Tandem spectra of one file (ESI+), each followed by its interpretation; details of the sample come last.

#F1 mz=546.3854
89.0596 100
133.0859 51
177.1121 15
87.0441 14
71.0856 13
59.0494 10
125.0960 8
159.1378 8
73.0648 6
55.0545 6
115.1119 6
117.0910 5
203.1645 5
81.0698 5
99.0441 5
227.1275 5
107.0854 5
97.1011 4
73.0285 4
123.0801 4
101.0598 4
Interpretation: C25H56NO11+; most likely C25H52O11 as [M+NH4]+. No structure assigned. Estimated probability 0.95. Elutes at 282 s.
Chance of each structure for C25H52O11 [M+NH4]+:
- CCCCCOCCOCCOCCOCCOCCOCCOCCOCCOCCOCCO: 0.22
- CC(C)CCOCCOCCOCCOCCOCCOCCOCCOCCOCCOCCO: 0.19
- CCC(C)COCCOCCOCCOCCOCCOCCOCCOCCOCCOCCO: 0.17
- not listed: 0.42
Assigned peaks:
- m/z 227.1275 C12H19O4+
- m/z 203.1645 C11H23O3+
- m/z 177.1121 C8H17O4+
- m/z 159.1378 C9H19O2+
- m/z 125.0960 C8H13O+
- m/z 123.0801 C8H11O+
- m/z 117.0910 C6H13O2+
- m/z 115.1119 C7H15O+
- m/z 107.0854 C8H11+
- m/z 101.0598 C5H9O2+
- m/z 99.0441 C5H7O2+
- m/z 97.1011 C7H13+
- m/z 89.0596 C4H9O2+
- m/z 87.0441 C4H7O2+
- m/z 81.0698 C6H9+
- m/z 73.0648 C4H9O+
- m/z 73.0285 C3H5O2+
- m/z 71.0856 C5H11+
- m/z 59.0494 C3H7O+
- m/z 55.0545 C4H7+

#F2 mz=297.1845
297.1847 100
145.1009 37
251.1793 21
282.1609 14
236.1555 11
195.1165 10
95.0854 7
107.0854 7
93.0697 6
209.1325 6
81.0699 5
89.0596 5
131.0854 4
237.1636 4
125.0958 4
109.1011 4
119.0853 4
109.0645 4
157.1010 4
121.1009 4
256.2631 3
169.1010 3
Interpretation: Ion formula C20H25O2+; adduct and structure open. Class: Prenol lipids. Estimated probability 1.00. Elutes at 287 s.
Assigned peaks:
- m/z 297.1847 C20H25O2+ precursor
- m/z 282.1609 C19H22O2+•
- m/z 251.1793 C19H23+ (CH2O2 lost)
- m/z 237.1636 C18H21+ (C2H4O2 lost)
- m/z 236.1555 C18H20+•
- m/z 209.1325 C16H17+ (C4H8O2 lost)
- m/z 195.1165 C15H15+
- m/z 169.1010 C13H13+
- m/z 157.1010 C12H13+
- m/z 145.1009 C11H13+
- m/z 131.0854 C10H11+
- m/z 125.0958 C8H13O+
- m/z 121.1009 C9H13+
- m/z 119.0853 C9H11+
- m/z 109.1011 C8H13+
- m/z 109.0645 C7H9O+
- m/z 107.0854 C8H11+
- m/z 95.0854 C7H11+
- m/z 93.0697 C7H9+
- m/z 81.0699 C6H9+

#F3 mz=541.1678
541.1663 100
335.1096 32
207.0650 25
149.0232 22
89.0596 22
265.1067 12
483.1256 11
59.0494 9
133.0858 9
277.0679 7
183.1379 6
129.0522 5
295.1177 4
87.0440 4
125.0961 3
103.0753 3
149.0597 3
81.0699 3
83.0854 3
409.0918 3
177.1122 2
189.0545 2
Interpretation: C26H30NaO11+; most likely C26H30O11 as [M+Na]+. No structure assigned. Estimated probability 0.93. Elutes at 288 s.
Assigned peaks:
- m/z 541.1663 C26H30NaO11+ precursor
- m/z 483.1256 C23H24NaO10+ (C3H6O lost)
- m/z 335.1096 C15H20NaO7+
- m/z 295.1177 C15H19O6+
- m/z 277.0679 C12H14NaO6+
- m/z 265.1067 C14H17O5+
- m/z 207.0650 C11H11O4+
- m/z 189.0545 C11H9O3+
- m/z 183.1379 C11H19O2+
- m/z 177.1122 C8H17O4+
- m/z 149.0597 C9H9O2+
- m/z 149.0232 C8H5O3+
- m/z 129.0522 C4H10NaO3+
- m/z 125.0961 C8H13O+
- m/z 103.0753 C5H11O2+
- m/z 89.0596 C4H9O2+
- m/z 87.0440 C4H7O2+
- m/z 83.0854 C6H11+
- m/z 81.0699 C6H9+
- m/z 59.0494 C3H7O+

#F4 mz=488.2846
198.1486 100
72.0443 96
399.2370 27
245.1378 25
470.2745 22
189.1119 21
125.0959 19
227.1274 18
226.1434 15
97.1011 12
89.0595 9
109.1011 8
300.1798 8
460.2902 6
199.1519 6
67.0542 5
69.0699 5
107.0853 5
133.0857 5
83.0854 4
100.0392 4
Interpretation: Ion formula probably C24H42NO9+. Another ion of the same compound would help confirm this. Estimated probability 0.73. Elutes at 292 s.
Assigned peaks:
- m/z 470.2745 C24H40NO8+ (H2O lost)
- m/z 460.2902 C23H42NO8+ (CO lost)
- m/z 399.2370 C21H35O7+ (C3H7NO2 lost)
- m/z 300.1798 C15H26NO5+
- m/z 245.1378 C12H21O5+
- m/z 227.1274 C12H19O4+
- m/z 226.1434 C12H20NO3+
- m/z 198.1486 C11H20NO2+
- m/z 189.1119 C9H17O4+
- m/z 125.0959 C8H13O+
- m/z 109.1011 C8H13+
- m/z 107.0853 C8H11+
- m/z 100.0392 C4H6NO2+
- m/z 97.1011 C7H13+
- m/z 89.0595 C4H9O2+
- m/z 83.0854 C6H11+
- m/z 72.0443 C3H6NO+
- m/z 69.0699 C5H9+
- m/z 67.0542 C5H7+

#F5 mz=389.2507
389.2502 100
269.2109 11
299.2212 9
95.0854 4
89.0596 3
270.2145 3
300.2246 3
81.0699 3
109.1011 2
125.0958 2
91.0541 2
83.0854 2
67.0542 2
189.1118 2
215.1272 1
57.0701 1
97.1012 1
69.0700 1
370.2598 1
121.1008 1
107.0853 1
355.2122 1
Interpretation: C18H38NaO7+; most likely C18H38O7 as [M+Na]+. No structure assigned. Class: Organooxygen compounds. Another ion of the same compound would help confirm this. Estimated probability 0.93. Elutes at 293 s.
Assigned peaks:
- m/z 389.2502 C18H38NaO7+ precursor
- m/z 299.2212 C17H31O4+ (CH7NaO3 lost)
- m/z 269.2109 C16H29O3+
- m/z 189.1118 C9H17O4+
- m/z 125.0958 C8H13O+
- m/z 121.1008 C9H13+
- m/z 109.1011 C8H13+
- m/z 107.0853 C8H11+
- m/z 97.1012 C7H13+
- m/z 95.0854 C7H11+
- m/z 91.0541 C7H7+
- m/z 89.0596 C4H9O2+
- m/z 83.0854 C6H11+
- m/z 81.0699 C6H9+
- m/z 69.0700 C5H9+
- m/z 67.0542 C5H7+
- m/z 57.0701 C4H9+

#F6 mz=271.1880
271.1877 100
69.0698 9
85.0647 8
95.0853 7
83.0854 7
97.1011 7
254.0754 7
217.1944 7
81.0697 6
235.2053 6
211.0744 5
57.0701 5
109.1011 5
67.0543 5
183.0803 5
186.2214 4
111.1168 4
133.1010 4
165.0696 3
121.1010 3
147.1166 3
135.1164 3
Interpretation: C13H28NaO4+; most likely C13H28O4 as [M+Na]+. No structure assigned. Class: Organooxygen compounds. Another ion of the same compound would help confirm this. Estimated probability 0.92. Elutes at 294 s.
Assigned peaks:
- m/z 271.1877 C13H28NaO4+ precursor
- m/z 147.1166 C11H15+
- m/z 135.1164 C10H15+
- m/z 121.1010 C9H13+
- m/z 111.1168 C8H15+
- m/z 109.1011 C8H13+
- m/z 97.1011 C7H13+
- m/z 95.0853 C7H11+
- m/z 85.0647 C5H9O+
- m/z 83.0854 C6H11+
- m/z 81.0697 C6H9+
- m/z 69.0698 C5H9+
- m/z 67.0543 C5H7+
- m/z 57.0701 C4H9+

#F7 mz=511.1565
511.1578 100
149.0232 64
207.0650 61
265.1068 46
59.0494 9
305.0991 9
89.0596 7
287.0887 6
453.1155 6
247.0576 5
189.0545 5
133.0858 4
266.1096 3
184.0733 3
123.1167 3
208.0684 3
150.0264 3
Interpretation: C25H28NaO10+; most likely C25H28O10 as [M+Na]+. No structure assigned. Estimated probability 0.95. Elutes at 299 s.
Chance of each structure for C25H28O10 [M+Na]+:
- CC(O)COC(=O)c1ccc(C(=O)OCC(C)OC(=O)c2ccc(C(=O)OCC(C)O)cc2)cc1: 0.25
- CC(O)COC(=O)c1ccccc1C(=O)OCC(C)OC(=O)c1ccccc1C(=O)OCC(C)O (in silico): 0.06
- not listed: 0.69
Assigned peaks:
- m/z 511.1578 C25H28NaO10+ precursor
- m/z 453.1155 C22H22NaO9+ (C3H6O lost)
- m/z 305.0991 C14H18NaO6+
- m/z 287.0887 C14H16NaO5+
- m/z 265.1068 C14H17O5+
- m/z 247.0576 C11H12NaO5+
- m/z 207.0650 C11H11O4+
- m/z 189.0545 C11H9O3+
- m/z 149.0232 C8H5O3+
- m/z 123.1167 C9H15+
- m/z 89.0596 C4H9O2+
- m/z 59.0494 C3H7O+

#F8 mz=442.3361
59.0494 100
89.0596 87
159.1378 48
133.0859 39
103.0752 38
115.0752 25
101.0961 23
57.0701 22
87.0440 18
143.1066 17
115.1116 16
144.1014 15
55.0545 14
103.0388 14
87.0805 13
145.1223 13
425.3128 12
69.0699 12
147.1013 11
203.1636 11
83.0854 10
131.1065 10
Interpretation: C21H48NO8+; most likely C21H44O8 as [M+NH4]+. No structure assigned. Class: Organooxygen compounds. Estimated probability 0.92. Elutes at 300 s.
Chance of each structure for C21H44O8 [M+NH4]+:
- CCCCOCCOCCOCCOCCOCCOCCOCCOCCC (in silico): 0.07
- CCCCOCCOCCOCCOCCOCCOCCOCCOC(C)C: 0.05
- not listed: 0.88
Assigned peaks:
- m/z 203.1636 C11H23O3+
- m/z 159.1378 C9H19O2+
- m/z 147.1013 C7H15O3+
- m/z 145.1223 C8H17O2+
- m/z 143.1066 C8H15O2+
- m/z 131.1065 C7H15O2+
- m/z 115.1116 C7H15O+
- m/z 115.0752 C6H11O2+
- m/z 103.0752 C5H11O2+
- m/z 103.0388 C4H7O3+
- m/z 101.0961 C6H13O+
- m/z 89.0596 C4H9O2+
- m/z 87.0805 C5H11O+
- m/z 87.0440 C4H7O2+
- m/z 83.0854 C6H11+
- m/z 69.0699 C5H9+
- m/z 59.0494 C3H7O+
- m/z 57.0701 C4H9+
- m/z 55.0545 C4H7+

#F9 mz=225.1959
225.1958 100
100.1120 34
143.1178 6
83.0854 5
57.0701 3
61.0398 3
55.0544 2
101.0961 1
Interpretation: [M+H]+ of C13H24N2O: Dicyclohexylurea, O=C(NC1CCCCC1)NC1CCCCC1. Class: Organic carbonic acids and derivatives. Estimated probability 0.97. Elutes at 301 s.
Chance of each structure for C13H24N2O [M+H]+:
- Dicyclohexylurea, O=C(NC1CCCCC1)NC1CCCCC1: 0.97
- not listed: 0.03
Assigned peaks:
- m/z 225.1958 C13H25N2O+ precursor
- m/z 143.1178 C7H15N2O+ (piece *NC(=O)NC1CCCCC1)
- m/z 101.0961 C6H13O+
- m/z 100.1120 C6H14N+ (piece *NC1CCCCC1)
- m/z 83.0854 C6H11+ (piece *C1CCCCC1)
- m/z 57.0701 C4H9+
- m/z 55.0544 C4H7+

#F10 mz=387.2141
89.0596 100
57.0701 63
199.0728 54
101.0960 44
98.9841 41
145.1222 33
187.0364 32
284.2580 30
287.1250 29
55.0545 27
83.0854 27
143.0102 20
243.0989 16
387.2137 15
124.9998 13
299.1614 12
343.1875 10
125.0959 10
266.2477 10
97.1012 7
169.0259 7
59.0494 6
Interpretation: Ion formula probably C16H36O8P+. Estimated probability 0.68. Elutes at 301 s.
Chance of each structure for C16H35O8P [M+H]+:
- bis[2-(2-butoxyethoxy)ethyl] hydrogen phosphate, CCCCOCCOCCOP(=O)(O)OCCOCCOCCCC: 0.34
- CCCCOCCOP(=O)(OCCOCCO)OCCOCCCC (in silico): 0.04
- not listed: 0.62
Assigned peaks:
- m/z 387.2137 C16H36O8P+ precursor
- m/z 343.1875 C14H32O7P+ (C2H4O lost)
- m/z 299.1614 C12H28O6P+ (C4H8O2 lost)
- m/z 287.1250 C10H24O7P+
- m/z 243.0989 C8H20O6P+
- m/z 199.0728 C6H16O5P+
- m/z 187.0364 C4H12O6P+
- m/z 169.0259 C4H10O5P+
- m/z 145.1222 C8H17O2+
- m/z 143.0102 C2H8O5P+
- m/z 125.0959 C8H13O+
- m/z 124.9998 C2H6O4P+
- m/z 101.0960 C6H13O+
- m/z 98.9841 H4O4P+
- m/z 97.1012 C7H13+
- m/z 89.0596 C4H9O2+
- m/z 83.0854 C6H11+
- m/z 59.0494 C3H7O+
- m/z 57.0701 C4H9+
- m/z 55.0545 C4H7+

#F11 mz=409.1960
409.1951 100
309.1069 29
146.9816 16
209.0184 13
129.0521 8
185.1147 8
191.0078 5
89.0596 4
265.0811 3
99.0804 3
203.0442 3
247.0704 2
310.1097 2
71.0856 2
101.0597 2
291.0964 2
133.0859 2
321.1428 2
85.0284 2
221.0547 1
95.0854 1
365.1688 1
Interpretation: C16H35NaO8P+; most likely C16H35O8P as [M+Na]+. No structure assigned. Class: Organic phosphoric acids and derivatives. Estimated probability 0.93. Elutes at 301 s.
Chance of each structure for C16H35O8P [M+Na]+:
- CCCCOCCOP(=O)(OCCOCCO)OCCOCCCC (in silico): 0.14
- bis[2-(2-butoxyethoxy)ethyl] hydrogen phosphate, CCCCOCCOCCOP(=O)(O)OCCOCCOCCCC: 0.03
- not listed: 0.83
Assigned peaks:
- m/z 409.1951 C16H35NaO8P+ precursor
- m/z 365.1688 C14H31NaO7P+ (C2H4O lost)
- m/z 321.1428 C12H27NaO6P+ (C4H8O2 lost)
- m/z 309.1069 C10H23NaO7P+
- m/z 291.0964 C10H21NaO6P+
- m/z 265.0811 C8H19NaO6P+
- m/z 247.0704 C8H17NaO5P+
- m/z 221.0547 C6H15NaO5P+
- m/z 209.0184 C4H11NaO6P+
- m/z 203.0442 C6H13NaO4P+
- m/z 191.0078 C4H9NaO5P+
- m/z 185.1147 C8H18NaO3+
- m/z 146.9816 C2H5NaO4P+
- m/z 129.0521 C4H10NaO3+
- m/z 101.0597 C5H9O2+
- m/z 99.0804 C6H11O+
- m/z 95.0854 C7H11+
- m/z 89.0596 C4H9O2+
- m/z 85.0284 C4H5O2+
- m/z 71.0856 C5H11+

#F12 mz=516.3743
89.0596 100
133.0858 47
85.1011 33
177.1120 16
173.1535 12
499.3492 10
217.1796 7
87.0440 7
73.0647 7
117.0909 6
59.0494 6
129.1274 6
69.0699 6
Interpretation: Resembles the [M+NH4]+ spectrum of Polidocanol (CCCCCCCCCCCCOCCOCCOCCOCCOCCOCCOCCOCCOCCO, m/z 600.4681); the precursor differs by -C6H12. Formula C24H50O10, [M+NH4]+. Most simply C6H12 fewer (shorter chain), position undetermined. Treat the relationship as a lead only. Elutes at 302 s.
Assigned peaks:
- m/z 217.1796 C12H25O3+
- m/z 177.1120 C8H17O4+
- m/z 173.1535 C10H21O2+
- m/z 129.1274 C8H17O+
- m/z 117.0909 C6H13O2+
- m/z 89.0596 C4H9O2+
- m/z 87.0440 C4H7O2+
- m/z 85.1011 C6H13+
- m/z 73.0647 C4H9O+
- m/z 69.0699 C5H9+

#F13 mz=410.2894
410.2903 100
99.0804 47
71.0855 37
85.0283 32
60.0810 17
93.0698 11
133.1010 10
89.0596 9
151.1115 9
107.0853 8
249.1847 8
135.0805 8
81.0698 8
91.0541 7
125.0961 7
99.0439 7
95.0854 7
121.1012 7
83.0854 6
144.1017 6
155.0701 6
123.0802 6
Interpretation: acylcarnitine; CAR 16:3;O; C23H39NO5; [M+H]+. Elutes at 304 s.
Assigned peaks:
- m/z 410.2903 C23H40NO5+ precursor
- m/z 249.1847 C16H25O2+
- m/z 155.0701 C8H11O3+
- m/z 151.1115 C10H15O+
- m/z 144.1017 C7H14NO2+
- m/z 135.0805 C9H11O+
- m/z 125.0961 C8H13O+
- m/z 123.0802 C8H11O+
- m/z 121.1012 C9H13+
- m/z 107.0853 C8H11+
- m/z 99.0804 C6H11O+
- m/z 99.0439 C5H7O2+
- m/z 95.0854 C7H11+
- m/z 93.0698 C7H9+
- m/z 91.0541 C7H7+
- m/z 85.0283 C4H5O2+
- m/z 83.0854 C6H11+
- m/z 81.0698 C6H9+
- m/z 71.0855 C5H11+
- m/z 60.0810 C3H10N+

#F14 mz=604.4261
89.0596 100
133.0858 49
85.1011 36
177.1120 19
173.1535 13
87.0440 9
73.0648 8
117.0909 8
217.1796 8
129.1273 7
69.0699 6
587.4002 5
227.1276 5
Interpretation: C28H62NO12+; most likely C28H58O12 as [M+NH4]+. No structure assigned. Class: Organooxygen compounds. Estimated probability 0.98. Elutes at 305 s.
Chance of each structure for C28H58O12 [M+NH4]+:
- CCCCCCOCCOCCOCCOCCOCCOCCOCCOCCOCCOCCOCCO: 0.49
- CCC(C)CCOCCOCCOCCOCCOCCOCCOCCOCCOCCOCCOCCO (in silico): 0.04
- not listed: 0.47
Assigned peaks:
- m/z 587.4002 C28H59O12+ (NH3 lost)
- m/z 227.1276 C12H19O4+
- m/z 217.1796 C12H25O3+
- m/z 177.1120 C8H17O4+
- m/z 173.1535 C10H21O2+
- m/z 129.1273 C8H17O+
- m/z 117.0909 C6H13O2+
- m/z 89.0596 C4H9O2+
- m/z 87.0440 C4H7O2+
- m/z 85.1011 C6H13+
- m/z 73.0648 C4H9O+
- m/z 69.0699 C5H9+

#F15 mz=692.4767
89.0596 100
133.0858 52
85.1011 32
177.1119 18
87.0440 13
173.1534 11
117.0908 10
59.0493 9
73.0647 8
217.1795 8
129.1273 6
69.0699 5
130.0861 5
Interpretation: C32H70NO14+; most likely C32H66O14 as [M+NH4]+. No structure assigned. Class: Organooxygen compounds. Estimated probability 0.92. Elutes at 308 s.
Chance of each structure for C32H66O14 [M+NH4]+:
- CCCCCCOCCOCCOCCOCCOCCOCCOCCOCCOCCOCCOCCOCCOCCO (in silico): 0.16
- not listed: 0.84
Assigned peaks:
- m/z 217.1795 C12H25O3+
- m/z 177.1119 C8H17O4+
- m/z 173.1534 C10H21O2+
- m/z 129.1273 C8H17O+
- m/z 117.0908 C6H13O2+
- m/z 89.0596 C4H9O2+
- m/z 87.0440 C4H7O2+
- m/z 85.1011 C6H13+
- m/z 73.0647 C4H9O+
- m/z 69.0699 C5H9+
- m/z 59.0493 C3H7O+

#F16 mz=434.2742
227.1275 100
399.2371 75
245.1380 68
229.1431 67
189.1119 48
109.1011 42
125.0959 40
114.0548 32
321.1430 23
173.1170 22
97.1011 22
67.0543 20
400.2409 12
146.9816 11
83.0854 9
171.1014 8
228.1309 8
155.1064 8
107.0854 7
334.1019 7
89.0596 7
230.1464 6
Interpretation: Ion formula C21H40NO8+; adduct and structure open. Estimated probability 0.99. Elutes at 308 s.
Assigned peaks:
- m/z 399.2371 C21H35O7+ (H2O + NH3 lost)
- m/z 245.1380 C12H21O5+
- m/z 229.1431 C12H21O4+
- m/z 227.1275 C12H19O4+
- m/z 189.1119 C9H17O4+
- m/z 173.1170 C9H17O3+
- m/z 171.1014 C9H15O3+
- m/z 155.1064 C9H15O2+
- m/z 125.0959 C8H13O+
- m/z 109.1011 C8H13+
- m/z 107.0854 C8H11+
- m/z 97.1011 C7H13+
- m/z 89.0596 C4H9O2+
- m/z 83.0854 C6H11+
- m/z 67.0543 C5H7+

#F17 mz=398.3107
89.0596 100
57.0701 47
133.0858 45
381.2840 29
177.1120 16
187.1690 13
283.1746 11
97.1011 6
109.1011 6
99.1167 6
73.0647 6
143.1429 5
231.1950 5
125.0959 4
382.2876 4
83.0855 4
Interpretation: C19H44NO7+; most likely C19H40O7 as [M+NH4]+. No structure assigned. Class: Organooxygen compounds. Estimated probability 1.00. Elutes at 318 s.
Chance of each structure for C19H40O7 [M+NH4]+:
- CCCCCCCOCCOCCOCCOCCOCCOCCO: 0.26
- not listed: 0.74
Assigned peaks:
- m/z 381.2840 C19H41O7+ (NH3 lost)
- m/z 283.1746 C12H27O7+
- m/z 187.1690 C11H23O2+
- m/z 177.1120 C8H17O4+
- m/z 143.1429 C9H19O+
- m/z 125.0959 C8H13O+
- m/z 109.1011 C8H13+
- m/z 99.1167 C7H15+
- m/z 97.1011 C7H13+
- m/z 89.0596 C4H9O2+
- m/z 83.0855 C6H11+
- m/z 73.0647 C4H9O+
- m/z 57.0701 C4H9+

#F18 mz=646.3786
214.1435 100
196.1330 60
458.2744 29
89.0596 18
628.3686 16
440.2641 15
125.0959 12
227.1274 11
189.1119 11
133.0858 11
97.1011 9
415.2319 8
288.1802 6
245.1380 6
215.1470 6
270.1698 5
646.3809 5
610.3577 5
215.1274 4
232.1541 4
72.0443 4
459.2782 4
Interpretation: Ion formula C32H56NO12+; adduct and structure open. Class: Glycerolipids. Estimated probability 0.98. Elutes at 320 s.
Assigned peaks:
- m/z 646.3809 C32H56NO12+ precursor
- m/z 628.3686 C32H54NO11+ (H2O lost)
- m/z 610.3577 C32H52NO10+ (2 H2O lost)
- m/z 458.2744 C23H40NO8+
- m/z 440.2641 C23H38NO7+
- m/z 415.2319 C21H35O8+
- m/z 288.1802 C14H26NO5+
- m/z 270.1698 C14H24NO4+
- m/z 245.1380 C12H21O5+
- m/z 232.1541 C11H22NO4+
- m/z 227.1274 C12H19O4+
- m/z 215.1274 C11H19O4+
- m/z 214.1435 C11H20NO3+
- m/z 196.1330 C11H18NO2+
- m/z 189.1119 C9H17O4+
- m/z 125.0959 C8H13O+
- m/z 97.1011 C7H13+
- m/z 89.0596 C4H9O2+
- m/z 72.0443 C3H6NO+

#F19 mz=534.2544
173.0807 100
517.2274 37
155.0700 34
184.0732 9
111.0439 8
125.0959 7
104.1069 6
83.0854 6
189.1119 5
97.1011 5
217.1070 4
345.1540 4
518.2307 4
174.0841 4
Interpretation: Ion formula C24H40NO12+; adduct and structure open. Estimated probability 0.93. Elutes at 320 s.
Assigned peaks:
- m/z 517.2274 C24H37O12+ (NH3 lost)
- m/z 345.1540 C16H25O8+
- m/z 217.1070 C10H17O5+
- m/z 189.1119 C9H17O4+
- m/z 173.0807 C8H13O4+
- m/z 155.0700 C8H11O3+
- m/z 125.0959 C8H13O+
- m/z 111.0439 C6H7O2+
- m/z 97.1011 C7H13+
- m/z 83.0854 C6H11+

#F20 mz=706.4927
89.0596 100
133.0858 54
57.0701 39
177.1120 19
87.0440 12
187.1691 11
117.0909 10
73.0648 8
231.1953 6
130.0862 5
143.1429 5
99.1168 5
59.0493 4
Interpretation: C33H72NO14+; most likely C33H68O14 as [M+NH4]+. No structure assigned. Class: Organooxygen compounds. Estimated probability 0.93. Elutes at 328 s.
Chance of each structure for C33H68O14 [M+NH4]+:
- CCCCCCCOCCOCCOCCOCCOCCOCCOCCOCCOCCOCCOCCOCCOCCO (in silico): 0.19
- not listed: 0.81
Assigned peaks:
- m/z 231.1953 C13H27O3+
- m/z 187.1691 C11H23O2+
- m/z 177.1120 C8H17O4+
- m/z 143.1429 C9H19O+
- m/z 117.0909 C6H13O2+
- m/z 99.1168 C7H15+
- m/z 89.0596 C4H9O2+
- m/z 87.0440 C4H7O2+
- m/z 73.0648 C4H9O+
- m/z 59.0493 C3H7O+
- m/z 57.0701 C4H9+

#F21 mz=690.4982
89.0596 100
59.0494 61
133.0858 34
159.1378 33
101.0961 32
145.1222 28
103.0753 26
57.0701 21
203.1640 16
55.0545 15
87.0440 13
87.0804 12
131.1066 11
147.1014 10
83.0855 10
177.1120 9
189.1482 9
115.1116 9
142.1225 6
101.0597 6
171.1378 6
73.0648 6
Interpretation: C33H72NO13+; most likely C33H68O13 as [M+NH4]+. No structure assigned. Class: Organooxygen compounds. Estimated probability 0.98. Elutes at 336 s.
Assigned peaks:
- m/z 203.1640 C11H23O3+
- m/z 189.1482 C10H21O3+
- m/z 177.1120 C8H17O4+
- m/z 171.1378 C10H19O2+
- m/z 159.1378 C9H19O2+
- m/z 147.1014 C7H15O3+
- m/z 145.1222 C8H17O2+
- m/z 131.1066 C7H15O2+
- m/z 115.1116 C7H15O+
- m/z 103.0753 C5H11O2+
- m/z 101.0961 C6H13O+
- m/z 101.0597 C5H9O2+
- m/z 89.0596 C4H9O2+
- m/z 87.0804 C5H11O+
- m/z 87.0440 C4H7O2+
- m/z 83.0855 C6H11+
- m/z 73.0648 C4H9O+
- m/z 59.0494 C3H7O+
- m/z 57.0701 C4H9+
- m/z 55.0545 C4H7+

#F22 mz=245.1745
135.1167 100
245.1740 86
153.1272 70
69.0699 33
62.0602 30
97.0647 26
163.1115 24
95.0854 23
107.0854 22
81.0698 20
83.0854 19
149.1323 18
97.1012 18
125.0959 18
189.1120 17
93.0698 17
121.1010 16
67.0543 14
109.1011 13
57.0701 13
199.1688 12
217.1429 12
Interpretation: C13H25O4+; most likely C13H24O4 as [M+H]+. No structure assigned. Estimated probability 0.97. Elutes at 336 s.
Assigned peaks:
- m/z 245.1740 C13H25O4+ precursor
- m/z 217.1429 C11H21O4+ (C2H4 lost)
- m/z 199.1688 C12H23O2+ (CH2O2 lost)
- m/z 189.1120 C9H17O4+ (C4H8 lost)
- m/z 163.1115 C11H15O+ (C2H10O3 lost)
- m/z 153.1272 C10H17O+ (C3H8O3 lost)
- m/z 149.1323 C11H17+ (C2H8O4 lost)
- m/z 135.1167 C10H15+
- m/z 125.0959 C8H13O+
- m/z 121.1010 C9H13+
- m/z 109.1011 C8H13+
- m/z 107.0854 C8H11+
- m/z 97.1012 C7H13+
- m/z 97.0647 C6H9O+
- m/z 95.0854 C7H11+
- m/z 93.0698 C7H9+
- m/z 83.0854 C6H11+
- m/z 81.0698 C6H9+
- m/z 69.0699 C5H9+
- m/z 67.0543 C5H7+
- m/z 57.0701 C4H9+

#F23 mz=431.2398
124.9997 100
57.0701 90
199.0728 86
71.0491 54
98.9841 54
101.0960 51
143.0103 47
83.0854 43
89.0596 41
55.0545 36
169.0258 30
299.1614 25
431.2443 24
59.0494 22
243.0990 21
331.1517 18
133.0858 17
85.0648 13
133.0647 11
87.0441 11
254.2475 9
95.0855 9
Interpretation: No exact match. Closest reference: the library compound, CCCCOCCOP(=O)(OCCOCCCC)OCCOCCC(C)O ([M+H]+ 415.2455), shifted by +15.9949 (+O). Ion C18H40O9P+, neutral C18H39O9P. Treat the relationship as a lead only. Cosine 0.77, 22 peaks. Elutes at 339 s.
Assigned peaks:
- m/z 431.2443 C18H40O9P+ precursor
- m/z 331.1517 C12H28O8P+
- m/z 299.1614 C12H28O6P+
- m/z 243.0990 C8H20O6P+
- m/z 199.0728 C6H16O5P+
- m/z 169.0258 C4H10O5P+
- m/z 143.0103 C2H8O5P+
- m/z 124.9997 C2H6O4P+
- m/z 101.0960 C6H13O+
- m/z 98.9841 H4O4P+
- m/z 89.0596 C4H9O2+
- m/z 87.0441 C4H7O2+
- m/z 85.0648 C5H9O+
- m/z 83.0854 C6H11+
- m/z 71.0491 C4H7O+
- m/z 59.0494 C3H7O+
- m/z 57.0701 C4H9+
- m/z 55.0545 C4H7+

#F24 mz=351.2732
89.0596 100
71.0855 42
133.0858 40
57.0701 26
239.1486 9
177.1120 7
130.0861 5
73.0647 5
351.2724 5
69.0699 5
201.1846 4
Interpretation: C18H39O6+; most likely C18H38O6 as [M+H]+. No structure assigned. Class: Organooxygen compounds. Estimated probability 0.97. Elutes at 342 s.
Chance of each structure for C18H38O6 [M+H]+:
- 3,6,9,12,15-Pentaoxatricosan-1-ol, CCCCCCCCOCCOCCOCCOCCOCCO: 0.50
- CCCCCC(CC)OCCOCCOCCOCCOCCO: 0.04
- not listed: 0.46
Assigned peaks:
- m/z 351.2724 C18H39O6+ precursor
- m/z 239.1486 C10H23O6+
- m/z 201.1846 C12H25O2+
- m/z 177.1120 C8H17O4+
- m/z 89.0596 C4H9O2+
- m/z 73.0647 C4H9O+
- m/z 71.0855 C5H11+
- m/z 69.0699 C5H9+
- m/z 57.0701 C4H9+

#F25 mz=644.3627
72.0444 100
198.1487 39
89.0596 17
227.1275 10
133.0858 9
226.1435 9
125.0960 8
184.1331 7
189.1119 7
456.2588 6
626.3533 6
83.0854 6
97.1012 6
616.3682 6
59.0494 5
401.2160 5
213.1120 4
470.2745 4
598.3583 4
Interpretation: Ion formula probably C32H54NO12+. Another ion of the same compound would help confirm this. Estimated probability 0.56. Elutes at 342 s.
Assigned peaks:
- m/z 626.3533 C32H52NO11+ (H2O lost)
- m/z 616.3682 C31H54NO11+ (CO lost)
- m/z 598.3583 C31H52NO10+ (CH2O2 lost)
- m/z 470.2745 C24H40NO8+
- m/z 456.2588 C23H38NO8+
- m/z 401.2160 C20H33O8+
- m/z 227.1275 C12H19O4+
- m/z 226.1435 C12H20NO3+
- m/z 213.1120 C11H17O4+
- m/z 198.1487 C11H20NO2+
- m/z 189.1119 C9H17O4+
- m/z 184.1331 C10H18NO2+
- m/z 125.0960 C8H13O+
- m/z 97.1012 C7H13+
- m/z 89.0596 C4H9O2+
- m/z 83.0854 C6H11+
- m/z 72.0444 C3H6NO+
- m/z 59.0494 C3H7O+

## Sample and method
Source given for the study: built environment
MS platform: Q Exactive
Run details: extract: 50% ethanol; surface location: floor_by_exit; material: linoleum surface swab; setting: research building; method: C18 positive ESI Q Exactive Plus
Dataset: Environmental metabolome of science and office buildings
